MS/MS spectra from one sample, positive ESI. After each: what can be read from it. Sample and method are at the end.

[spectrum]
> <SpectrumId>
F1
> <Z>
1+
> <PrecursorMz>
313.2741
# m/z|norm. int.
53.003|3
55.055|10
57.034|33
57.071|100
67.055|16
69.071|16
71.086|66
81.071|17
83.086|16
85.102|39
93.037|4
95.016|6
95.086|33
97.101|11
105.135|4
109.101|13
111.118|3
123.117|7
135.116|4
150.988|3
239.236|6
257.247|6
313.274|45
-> Composition C19H37O3+; not identified further. Likely class: Glycerolipids. (p = 1.00). It comes off at 13.3 min.
Peaks:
55.055: C4H7+
57.034: C3H5O+
57.071: C4H9+
67.055: C5H7+
69.071: C5H9+
71.086: C5H11+
81.071: C6H9+
83.086: C6H11+
85.102: C6H13+
95.086: C7H11+
97.101: C7H13+
109.101: C8H13+
123.117: C9H15+
313.274: C19H37O3+ (precursor)

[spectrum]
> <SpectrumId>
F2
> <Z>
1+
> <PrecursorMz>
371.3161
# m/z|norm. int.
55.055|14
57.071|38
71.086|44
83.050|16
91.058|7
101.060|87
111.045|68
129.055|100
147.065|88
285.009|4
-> Di(2-ethylhexyl) adipate, C22H42O4, [M+H]+, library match (level 2). SMILES C(CCC(=O)OCC(CC)CCCC)CC(=O)OCC(CC)CCCC. Compound class: Lipids and lipid-like molecules / Fatty Acyls. It comes off at 13.6 min.
Peaks:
55.055: C4H7+
57.071: C4H9+ from *CCCC
71.086: C5H11+
83.050: C5H7O+
101.060: C5H9O2+
111.045: C6H7O2+
129.055: C6H9O3+
147.065: C6H11O4+

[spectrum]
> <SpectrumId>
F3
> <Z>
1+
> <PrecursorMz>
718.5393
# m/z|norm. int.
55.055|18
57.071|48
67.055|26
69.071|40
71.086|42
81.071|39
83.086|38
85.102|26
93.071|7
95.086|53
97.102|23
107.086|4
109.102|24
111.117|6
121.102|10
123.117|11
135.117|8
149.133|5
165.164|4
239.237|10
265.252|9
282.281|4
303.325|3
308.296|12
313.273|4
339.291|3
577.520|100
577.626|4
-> Level 3: PE 34:1 | C39H76NO8P | [M+H]+. Only the total of carbons and double bonds is known. It comes off at 13.9 min.
Peaks:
55.055: C4H7+
57.071: C4H9+
67.055: C5H7+
69.071: C5H9+
71.086: C5H11+
81.071: C6H9+
83.086: C6H11+
85.102: C6H13+
93.071: C7H9+
95.086: C7H11+
97.102: C7H13+
107.086: C8H11+
109.102: C8H13+
111.117: C8H15+
121.102: C9H13+
123.117: C9H15+
135.117: C10H15+
149.133: C11H17+
308.296: C20H38NO+

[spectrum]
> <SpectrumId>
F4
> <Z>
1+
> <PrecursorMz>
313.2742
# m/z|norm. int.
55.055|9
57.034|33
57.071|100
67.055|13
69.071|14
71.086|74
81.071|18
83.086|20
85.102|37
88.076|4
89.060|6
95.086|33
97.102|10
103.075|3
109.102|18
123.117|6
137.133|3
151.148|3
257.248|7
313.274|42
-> Composition C19H37O3+; not identified further. Likely class: Glycerolipids. (p = 1.00). It comes off at 14.0 min.
Peaks:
55.055: C4H7+
57.034: C3H5O+
57.071: C4H9+
67.055: C5H7+
69.071: C5H9+
71.086: C5H11+
81.071: C6H9+
83.086: C6H11+
85.102: C6H13+
95.086: C7H11+
97.102: C7H13+
109.102: C8H13+
123.117: C9H15+
257.248: C16H33O2+
313.274: C19H37O3+ (precursor)

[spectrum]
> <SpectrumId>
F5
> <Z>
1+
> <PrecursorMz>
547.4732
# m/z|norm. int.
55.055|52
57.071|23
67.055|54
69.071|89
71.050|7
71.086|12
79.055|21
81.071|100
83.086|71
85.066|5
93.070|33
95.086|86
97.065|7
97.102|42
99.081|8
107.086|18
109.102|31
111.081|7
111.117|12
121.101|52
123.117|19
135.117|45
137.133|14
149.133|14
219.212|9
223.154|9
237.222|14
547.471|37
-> Composition C35H63O4+; not identified further. Likely class: Glycerolipids. (p = 0.99). It comes off at 14.1 min.
Peaks:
55.055: C4H7+
57.071: C4H9+
67.055: C5H7+
69.071: C5H9+
71.050: C4H7O+
71.086: C5H11+
79.055: C6H7+
81.071: C6H9+
83.086: C6H11+
85.066: C5H9O+
93.070: C7H9+
95.086: C7H11+
97.065: C6H9O+
97.102: C7H13+
99.081: C6H11O+
107.086: C8H11+
109.102: C8H13+
111.081: C7H11O+
111.117: C8H15+
121.101: C9H13+
123.117: C9H15+
135.117: C10H15+
137.133: C10H17+
149.133: C11H17+
219.212: C16H27+
237.222: C16H29O+
547.471: C35H63O4+ (precursor)

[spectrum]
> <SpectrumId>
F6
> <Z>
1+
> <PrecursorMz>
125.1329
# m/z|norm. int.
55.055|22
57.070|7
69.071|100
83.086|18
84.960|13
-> Composition C9H17+; not identified further. (p = 0.99). It comes off at 14.1 min.
Peaks:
55.055: C4H7+
57.070: C4H9+
69.071: C5H9+
83.086: C6H11+

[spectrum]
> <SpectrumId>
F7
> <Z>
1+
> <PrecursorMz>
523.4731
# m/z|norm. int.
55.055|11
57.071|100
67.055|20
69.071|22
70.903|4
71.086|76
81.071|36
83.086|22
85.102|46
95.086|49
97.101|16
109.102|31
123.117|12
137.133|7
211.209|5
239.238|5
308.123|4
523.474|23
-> C33H63O4+; most likely C33H64O5 as [M+H-H2O]+. No structure assigned. Likely class: Glycerolipids. (p = 0.94). It comes off at 14.3 min.
Peaks:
55.055: C4H7+
57.071: C4H9+
67.055: C5H7+
69.071: C5H9+
71.086: C5H11+
81.071: C6H9+
83.086: C6H11+
85.102: C6H13+
95.086: C7H11+
97.101: C7H13+
109.102: C8H13+
123.117: C9H15+
137.133: C10H17+
239.238: C16H31O+
523.474: C33H63O4+ (precursor)

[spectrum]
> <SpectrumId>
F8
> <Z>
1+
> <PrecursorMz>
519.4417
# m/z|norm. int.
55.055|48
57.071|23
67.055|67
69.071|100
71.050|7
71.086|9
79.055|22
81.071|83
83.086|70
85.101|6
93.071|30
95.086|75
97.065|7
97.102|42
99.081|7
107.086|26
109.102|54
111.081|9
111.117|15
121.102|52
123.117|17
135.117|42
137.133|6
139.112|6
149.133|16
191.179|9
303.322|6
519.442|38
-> Composition C33H59O4+; not identified further. Likely class: Glycerolipids. (p = 0.93). It comes off at 14.3 min.
Peaks:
55.055: C4H7+
57.071: C4H9+
67.055: C5H7+
69.071: C5H9+
71.050: C4H7O+
71.086: C5H11+
79.055: C6H7+
81.071: C6H9+
83.086: C6H11+
85.101: C6H13+
93.071: C7H9+
95.086: C7H11+
97.065: C6H9O+
97.102: C7H13+
99.081: C6H11O+
107.086: C8H11+
109.102: C8H13+
111.081: C7H11O+
111.117: C8H15+
121.102: C9H13+
123.117: C9H15+
135.117: C10H15+
137.133: C10H17+
139.112: C9H15O+
149.133: C11H17+
191.179: C14H23+
519.442: C33H59O4+ (precursor)

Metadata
Organism or sample type: Synechococcus elongatus
Instrument: Q Exactive HF
Study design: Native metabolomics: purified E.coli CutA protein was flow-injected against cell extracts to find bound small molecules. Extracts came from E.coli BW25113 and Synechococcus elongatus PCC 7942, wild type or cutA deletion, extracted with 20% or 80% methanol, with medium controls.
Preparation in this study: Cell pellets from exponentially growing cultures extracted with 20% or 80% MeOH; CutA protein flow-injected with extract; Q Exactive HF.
Extract: 80% methanol
Treatment: CutA protein flow injection
Genotype: cutA knockout
Dataset: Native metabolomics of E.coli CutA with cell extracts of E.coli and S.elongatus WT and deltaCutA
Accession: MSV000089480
